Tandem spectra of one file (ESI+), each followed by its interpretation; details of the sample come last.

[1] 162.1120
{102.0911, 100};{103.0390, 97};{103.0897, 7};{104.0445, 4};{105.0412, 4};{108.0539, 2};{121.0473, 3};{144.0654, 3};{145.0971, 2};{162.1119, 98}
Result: Assigned ions: 103.0390 C4H7O3+, 102.0911 C5H12NO+. The ion is C7H16NO3+. Likely class: Organonitrogen compounds. Retention 1.0 min.

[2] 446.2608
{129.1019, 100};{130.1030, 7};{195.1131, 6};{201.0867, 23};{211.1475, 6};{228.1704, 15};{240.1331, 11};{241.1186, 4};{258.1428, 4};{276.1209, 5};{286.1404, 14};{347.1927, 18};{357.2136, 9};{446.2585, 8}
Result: Unassigned. Retention 1.0 min.

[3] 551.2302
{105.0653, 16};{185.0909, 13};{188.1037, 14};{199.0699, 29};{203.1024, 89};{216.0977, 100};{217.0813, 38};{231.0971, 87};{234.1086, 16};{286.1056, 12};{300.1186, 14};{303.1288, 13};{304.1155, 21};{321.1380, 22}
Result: Assigned ions: 321.1380 C11H21N4O7+, 216.0977 C8H14N3O4+, 199.0699 C8H11N2O4+, 105.0653 C3H9N2O2+. C20H35N6O12+; most likely C20H34N6O12 as [M+H]+. No structure assigned. Likely class: Carboxylic acids and derivatives. Retention 1.0 min.
Structure candidates for C20H34N6O12 [M+H]+, most likely first: CC(O)C(N)C(=O)NC(CCC(=O)O)C(=O)NC(CO)C(=O)NC(CCC(N)=O)C(=O)NC(CO)C(=O)O (in silico) (15%); something else (85%)

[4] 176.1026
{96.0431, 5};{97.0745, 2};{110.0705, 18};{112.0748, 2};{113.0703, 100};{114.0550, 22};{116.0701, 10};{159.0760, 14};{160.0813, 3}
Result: Main product ions: 159.0760 C6H11N2O3+, 116.0701 C5H10NO2+, 114.0550 C5H8NO2+, 113.0703 C5H9N2O+, 96.0431 C5H6NO+. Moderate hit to Citrulline, NC(=O)NCCCC(N)C(=O)O; C6H13N3O3 as [M+H]+. The formula is firmer than the structure. Class: Organic acids and derivatives / Carboxylic acids and derivatives. Retention 1.0 min.

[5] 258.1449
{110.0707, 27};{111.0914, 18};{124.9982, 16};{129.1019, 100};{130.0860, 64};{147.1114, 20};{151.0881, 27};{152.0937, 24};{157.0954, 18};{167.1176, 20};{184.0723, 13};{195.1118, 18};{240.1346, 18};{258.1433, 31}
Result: Fragment formulas: 130.0860 C6H12NO2+, 129.1019 C6H13N2O+, 110.0707 C5H8N3+. The ion is C11H20N3O4+. Likely class: Carboxylic acids and derivatives. Retention 1.1 min.
Structure candidates for C11H19N3O4 [M+H]+, most likely first: PyroGlu-Lys, NCCCCC(NC(=O)C1CCC(=O)N1)C(=O)O (23%); something else (77%)

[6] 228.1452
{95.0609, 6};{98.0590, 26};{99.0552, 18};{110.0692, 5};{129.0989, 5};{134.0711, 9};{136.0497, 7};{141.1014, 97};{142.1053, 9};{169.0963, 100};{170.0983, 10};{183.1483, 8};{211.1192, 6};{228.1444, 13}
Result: Main product ions: 169.0963 C8H13N2O2+, 141.1014 C7H13N2O+, 99.0552 C4H7N2O+, 98.0590 C5H8NO+. C9H18N5O2+; most likely C9H17N5O2 as [M+H]+. No structure assigned. Likely class: Carboxylic acids and derivatives. Retention 1.1 min.
Structure candidates for C9H17N5O2 [M+H]+, most likely first: CC1NC(=O)C(CCCNC(=N)N)NC1=O (in silico) (15%); something else (85%)

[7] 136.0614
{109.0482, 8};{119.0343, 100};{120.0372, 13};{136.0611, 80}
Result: The ion is C5H6N5+. Retention 1.1 min.

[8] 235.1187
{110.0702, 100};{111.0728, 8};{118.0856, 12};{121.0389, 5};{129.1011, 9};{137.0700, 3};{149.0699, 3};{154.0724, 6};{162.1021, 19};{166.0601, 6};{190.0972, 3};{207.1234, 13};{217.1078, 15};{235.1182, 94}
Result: Fragments: 217.1078 C11H13N4O+, 162.1021 C9H12N3+, 110.0702 C5H8N3+. The ion is C11H15N4O2+. Likely class: Carboxylic acids and derivatives. Retention 1.2 min.

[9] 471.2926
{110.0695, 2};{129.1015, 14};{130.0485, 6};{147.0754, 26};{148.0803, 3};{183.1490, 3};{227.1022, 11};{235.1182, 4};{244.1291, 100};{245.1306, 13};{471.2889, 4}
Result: Main product ions: 147.0754 C5H11N2O3+, 130.0485 C5H8NO3+, 129.1015 C6H13N2O+. The ion is C21H39N6O6+. Retention 1.2 min.

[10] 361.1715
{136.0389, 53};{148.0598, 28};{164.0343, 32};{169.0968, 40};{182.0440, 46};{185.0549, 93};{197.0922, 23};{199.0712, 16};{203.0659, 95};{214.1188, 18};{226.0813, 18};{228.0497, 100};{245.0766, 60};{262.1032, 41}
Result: Main product ions: 228.0497 C9H10NO6+, 203.0659 C7H11N2O5+. C14H25N4O7+; most likely C14H24N4O7 as [M+H]+. No structure assigned. Retention 1.2 min.
Structure candidates for C14H24N4O7 [M+H]+, most likely first: Val-Asn-Glu, CC(C)C(N)C(=O)NC(CC(N)=O)C(=O)NC(CCC(=O)O)C(=O)O (47%); something else (53%)

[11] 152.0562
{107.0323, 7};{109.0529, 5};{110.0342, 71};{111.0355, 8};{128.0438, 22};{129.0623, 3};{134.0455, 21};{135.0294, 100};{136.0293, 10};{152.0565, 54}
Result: Putatively guanine (C5H5N5O, [M+H]+): Nc1nc(=O)c2[nH]cnc2[nH]1. (Organoheterocyclic compounds / Imidazopyrimidines). Retention 1.2 min.

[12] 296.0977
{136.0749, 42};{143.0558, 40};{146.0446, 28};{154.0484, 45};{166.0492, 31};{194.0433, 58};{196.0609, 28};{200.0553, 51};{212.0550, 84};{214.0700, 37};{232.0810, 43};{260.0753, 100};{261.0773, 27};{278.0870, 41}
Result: Peaks explained: 260.0753 C10H14NO7+, 232.0810 C9H14NO6+, 212.0550 C9H10NO5+, 200.0553 C8H10NO5+, 194.0433 C9H8NO4+, 154.0484 C7H8NO3+. C10H18NO9+; most likely C10H17NO9 as [M+H]+. No structure assigned. Likely class: Carboxylic acids and derivatives. Retention 1.6 min.
Structure candidates for C10H17NO9 [M+H]+, most likely first: O=C(O)CC(NCC(=O)C(O)C(O)C(O)CO)C(=O)O (18%); something else (82%)

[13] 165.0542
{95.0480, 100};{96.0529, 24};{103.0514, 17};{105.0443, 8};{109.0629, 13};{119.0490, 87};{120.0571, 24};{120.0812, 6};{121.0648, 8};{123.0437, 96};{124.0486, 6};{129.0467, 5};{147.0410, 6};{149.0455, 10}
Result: Fragment formulas: 123.0437 C7H7O2+, 121.0648 C8H9O+, 119.0490 C8H7O+, 95.0480 C6H7O+. The ion is C9H9O3+. Retention 1.6 min.

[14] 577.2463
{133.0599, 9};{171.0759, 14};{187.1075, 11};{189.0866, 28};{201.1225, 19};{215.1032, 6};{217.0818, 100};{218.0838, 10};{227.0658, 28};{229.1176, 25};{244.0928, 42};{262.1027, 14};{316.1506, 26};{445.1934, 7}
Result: Assigned ions: 201.1225 C9H17N2O3+, 171.0759 C7H11N2O3+. C22H37N6O12+; most likely C22H36N6O12 as [M+H]+. No structure assigned. Likely class: Carboxylic acids and derivatives. Retention 1.6 min.
Structure candidates for C22H36N6O12 [M+H]+, most likely first: CC(C)C(NC(=O)C(CC(=O)O)NC(=O)C(N)C(C)O)C(=O)NC(CCC(=O)O)C(=O)NC(CC(N)=O)C(=O)O (in silico) (13%); something else (87%)

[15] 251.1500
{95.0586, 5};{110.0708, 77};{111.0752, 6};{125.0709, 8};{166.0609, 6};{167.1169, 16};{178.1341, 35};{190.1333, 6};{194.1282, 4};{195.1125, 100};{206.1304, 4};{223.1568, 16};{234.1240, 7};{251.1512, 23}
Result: Main product ions: 195.1125 C10H15N2O2+, 190.1333 C11H16N3+, 167.1169 C9H15N2O+, 166.0609 C7H8N3O2+, 125.0709 C6H9N2O+, 110.0708 C5H8N3+. The ion is C12H19N4O2+. Likely class: Carboxylic acids and derivatives. Retention 1.6 min.

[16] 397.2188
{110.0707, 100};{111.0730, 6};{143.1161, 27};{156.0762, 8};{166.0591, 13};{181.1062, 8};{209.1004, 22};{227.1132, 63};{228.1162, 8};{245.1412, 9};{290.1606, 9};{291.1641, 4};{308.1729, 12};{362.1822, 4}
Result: Main product ions: 362.1822 C17H24N5O4+, 290.1606 C14H20N5O2+, 227.1132 C9H15N4O3+, 181.1062 C7H17O5+, 156.0762 C6H10N3O2+, 110.0707 C5H8N3+. C17H29N6O5+; most likely C17H28N6O5 as [M+H]+. No structure assigned. Likely class: Polypeptides. Retention 1.7 min.
Structure candidates for C17H28N6O5 [M+H]+, most likely first: CC(C)CC(NC(=O)CN)C(=O)NC(Cc1cnc[nH]1)C(=O)NC(C)C(=O)O (in silico) (12%); CCC(C)C(NC(=O)CN)C(=O)NC(Cc1cnc[nH]1)C(=O)NC(C)C(=O)O (in silico) (10%); something else (78%)

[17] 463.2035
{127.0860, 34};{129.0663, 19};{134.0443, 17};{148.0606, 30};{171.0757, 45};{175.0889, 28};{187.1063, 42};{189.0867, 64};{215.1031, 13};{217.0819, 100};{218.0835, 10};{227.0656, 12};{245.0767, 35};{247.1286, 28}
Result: Fragments: 217.0819 C8H13N2O5+, 189.0867 C7H13N2O4+, 171.0757 C7H11N2O3+. C18H31N4O10+; most likely C18H30N4O10 as [M+H]+. No structure assigned. Likely class: Polypeptides. Retention 1.8 min.
Structure candidates for C18H30N4O10 [M+H]+, most likely first: CC(C)C(NC(=O)C(CC(=O)O)NC(=O)C(N)C(C)O)C(=O)NC(CCC(=O)O)C(=O)O (in silico) (10%); something else (90%)

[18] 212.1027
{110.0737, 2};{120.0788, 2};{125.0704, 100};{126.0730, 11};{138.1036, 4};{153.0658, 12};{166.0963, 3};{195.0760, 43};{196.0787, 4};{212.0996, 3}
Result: Fragments: 195.0760 C9H11N2O3+, 153.0658 C7H9N2O2+, 125.0704 C6H9N2O+. C9H14N3O3+; most likely C9H13N3O3 as [M+H]+. No structure assigned. Likely class: Carboxylic acids and derivatives. Retention 1.9 min.
Structure candidates for C9H13N3O3 [M+H]+, most likely first: NC(=O)CC1NC(=O)C2CCCN2C1=O (in silico) (6%); 2-amino-3-(4,6-dimethyl-2-oxopyrimidin-1-yl)propanoic acid, Cc1cc(C)n(CC(N)C(=O)O)c(=O)n1 (4%); something else (90%)

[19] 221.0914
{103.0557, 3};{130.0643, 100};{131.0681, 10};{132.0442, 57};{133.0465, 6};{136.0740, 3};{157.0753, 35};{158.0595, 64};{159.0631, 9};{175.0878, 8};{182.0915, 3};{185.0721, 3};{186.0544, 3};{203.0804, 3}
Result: Assigned ions: 158.0595 C10H8NO+, 157.0753 C10H9N2+, 132.0442 C8H6NO+, 130.0643 C9H8N+. C11H13N2O3+; most likely C11H12N2O3 as [M+H]+. No structure assigned. Likely class: Indoles and derivatives. Retention 2.0 min.
Structure candidates for C11H12N2O3 [M+H]+, most likely first: Oxindolylalanine, NC(CC1C(=O)Nc2ccccc21)C(=O)O (39%); 2-amino-3-(3-hydroxyindol-3-yl)propanoic acid, NC(CC1(O)C=Nc2ccccc21)C(=O)O (5%); 2-(3-amino-2-oxo-3,4-dihydro-1H-quinolin-4-yl)acetic acid, NC1C(=O)Nc2ccccc2C1CC(=O)O (4%); NC1CC2(O)C(O)c3ccccc3N2C1=O (in silico) (3%); something else (49%)

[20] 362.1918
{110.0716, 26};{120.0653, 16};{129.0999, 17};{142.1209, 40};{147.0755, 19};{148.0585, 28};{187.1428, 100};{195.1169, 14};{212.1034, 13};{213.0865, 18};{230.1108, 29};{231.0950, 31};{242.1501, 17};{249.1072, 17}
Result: Main product ions: 213.0865 C9H13N2O4+, 187.1428 C9H19N2O2+, 147.0755 C5H11N2O3+, 110.0716 C5H8N3+. C15H28N3O7+; most likely C15H27N3O7 as [M+H]+. No structure assigned. Retention 2.0 min.

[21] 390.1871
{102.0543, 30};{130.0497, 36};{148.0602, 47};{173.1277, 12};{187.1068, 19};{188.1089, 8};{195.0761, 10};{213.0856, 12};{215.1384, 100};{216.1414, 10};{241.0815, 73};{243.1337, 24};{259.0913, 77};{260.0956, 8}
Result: C16H28N3O8+; most likely C16H27N3O8 as [M+H]+. No structure assigned. Likely class: Polypeptides. Retention 2.1 min.
Structure candidates for C16H27N3O8 [M+H]+, most likely first: Ile-Glu-Glu, CCC(C)C(N)C(=O)NC(CCC(=O)O)C(=O)NC(CCC(=O)O)C(=O)O (8%); Leu-Glu-Glu, CC(C)CC(N)C(=O)NC(CCC(=O)O)C(=O)NC(CCC(=O)O)C(=O)O (8%); something else (84%)

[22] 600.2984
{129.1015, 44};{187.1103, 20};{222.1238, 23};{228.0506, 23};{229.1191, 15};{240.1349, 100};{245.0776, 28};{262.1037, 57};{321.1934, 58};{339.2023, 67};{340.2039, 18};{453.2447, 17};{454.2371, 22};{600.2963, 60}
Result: Fragments: 262.1037 C10H12N7O2+, 245.0776 C10H9N6O2+, 129.1015 C6H13N2O+. C25H42N7O10+; most likely C25H41N7O10 as [M+H]+. No structure assigned. Likely class: Peptidomimetics. Retention 2.3 min.
Structure candidates for C25H41N7O10 [M+H]+, most likely first: CC(C)C(NC(=O)C(CCCCN)NC(=O)C1CCC(=O)N1)C(=O)NC(CC(N)=O)C(=O)NC(CCC(=O)O)C(=O)O (in silico) (15%); something else (85%)

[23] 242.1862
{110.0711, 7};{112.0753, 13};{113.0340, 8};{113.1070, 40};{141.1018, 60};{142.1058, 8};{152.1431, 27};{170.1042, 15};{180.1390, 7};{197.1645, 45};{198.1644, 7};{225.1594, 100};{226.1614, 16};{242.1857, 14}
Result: Fragment formulas: 225.1594 C12H21N2O2+, 197.1645 C11H21N2O+, 152.1431 C10H18N+, 141.1018 C7H13N2O+, 113.1070 C6H13N2+, 112.0753 C6H10NO+. C12H24N3O2+; most likely C12H23N3O2 as [M+H]+. No structure assigned. Retention 2.4 min.
Structure candidates for C12H23N3O2 [M+H]+, most likely first: 3-(4-aminobutyl)-6-(2-methylpropyl)piperazine-2,5-dione, CC(C)CC1NC(=O)C(CCCCN)NC1=O (25%); 3-(4-aminobutyl)-6-[(2S)-butan-2-yl]piperazine-2,5-dione, CCC(C)C1NC(=O)C(CCCCN)NC1=O (in silico) (6%); something else (69%)

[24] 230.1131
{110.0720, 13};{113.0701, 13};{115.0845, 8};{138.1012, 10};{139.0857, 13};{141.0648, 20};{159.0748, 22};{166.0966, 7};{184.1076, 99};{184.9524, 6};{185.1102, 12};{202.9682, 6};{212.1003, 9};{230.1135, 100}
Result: Fragment formulas: 184.1076 C8H14N3O2+, 159.0748 C6H11N2O3+, 141.0648 C6H9N2O2+, 139.0857 C7H11N2O+. C9H16N3O4+; most likely C9H15N3O4 as [M+H]+. No structure assigned. Likely class: Carboxylic acids and derivatives. Retention 2.5 min.

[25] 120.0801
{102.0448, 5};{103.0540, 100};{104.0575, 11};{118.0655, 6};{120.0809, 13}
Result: The ion is C8H10N+. Retention 2.5 min.

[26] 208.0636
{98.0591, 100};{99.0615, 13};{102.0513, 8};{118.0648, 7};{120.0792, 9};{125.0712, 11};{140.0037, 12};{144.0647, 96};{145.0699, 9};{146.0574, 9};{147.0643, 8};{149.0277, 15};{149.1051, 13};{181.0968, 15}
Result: Peaks explained: 147.0643 C6H11O4+, 144.0647 C6H10NO3+, 98.0591 C5H8NO+. C7H14NO4S+; most likely C7H13NO4S as [M+H]+. No structure assigned. Likely class: Carboxylic acids and derivatives. Retention 2.6 min.
Structure candidates for C7H13NO4S [M+H]+, most likely first: N-Acetylmethionine sulfoxide, CC(=O)NC(CCS(C)=O)C(=O)O (40%); something else (60%)

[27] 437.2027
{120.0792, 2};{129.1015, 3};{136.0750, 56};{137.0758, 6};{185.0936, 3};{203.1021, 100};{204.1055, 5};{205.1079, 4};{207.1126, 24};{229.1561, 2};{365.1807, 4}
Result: Fragments: 207.1126 C11H15N2O2+, 203.1021 C8H15N2O4+, 136.0750 C8H10NO+. C20H29N4O7+; most likely C20H28N4O7 as [M+H]+. No structure assigned. Likely class: Polypeptides. Retention 2.6 min.
Structure candidates for C20H28N4O7 [M+H]+, most likely first: CC(N)C(=O)NC(Cc1ccc(O)cc1)C(=O)N1CCCC1C(=O)NC(CO)C(=O)O (in silico) (21%); something else (79%)

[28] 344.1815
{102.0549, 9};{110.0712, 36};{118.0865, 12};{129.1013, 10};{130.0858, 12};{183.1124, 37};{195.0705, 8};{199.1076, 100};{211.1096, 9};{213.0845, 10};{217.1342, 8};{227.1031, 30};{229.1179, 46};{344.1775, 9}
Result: Fragment formulas: 229.1179 C10H17N2O4+, 199.1076 C9H15N2O3+, 183.1124 C9H15N2O2+, 130.0858 C6H12NO2+, 118.0865 C5H12NO2+, 110.0712 C5H8N3+. C15H26N3O6+; most likely C15H25N3O6 as [M+H]+. No structure assigned. Likely class: Carboxylic acids and derivatives. Retention 2.7 min.

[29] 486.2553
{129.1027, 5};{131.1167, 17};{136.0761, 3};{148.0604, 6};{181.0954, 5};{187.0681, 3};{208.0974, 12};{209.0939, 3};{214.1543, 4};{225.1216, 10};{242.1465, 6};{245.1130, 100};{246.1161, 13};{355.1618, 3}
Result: The ion is C21H36N5O8+. Retention 2.8 min.

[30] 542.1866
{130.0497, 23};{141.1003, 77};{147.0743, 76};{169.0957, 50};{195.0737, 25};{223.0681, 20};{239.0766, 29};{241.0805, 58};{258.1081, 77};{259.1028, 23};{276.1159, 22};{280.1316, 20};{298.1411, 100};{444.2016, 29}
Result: Fragments: 241.0805 C10H13N2O5+, 239.0766 C9H11N4O4+, 169.0957 C8H13N2O2+. C18H33N5O12P+; most likely C18H32N5O12P as [M+H]+. No structure assigned. Likely class: Polypeptides. Retention 2.8 min.

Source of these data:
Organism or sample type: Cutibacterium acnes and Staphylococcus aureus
Instrument: maXis
Preparation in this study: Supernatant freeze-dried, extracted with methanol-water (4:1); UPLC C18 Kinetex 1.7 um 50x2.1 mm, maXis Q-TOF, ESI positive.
Run details: medium: BHI broth, anaerobic; time: day 10; strain: KPA171202 and JE2; treatment: coculture; material: culture supernatant; extract: methanol-water (4:1)
Data set: C.acnes and S.aureus BHI coculture
MassIVE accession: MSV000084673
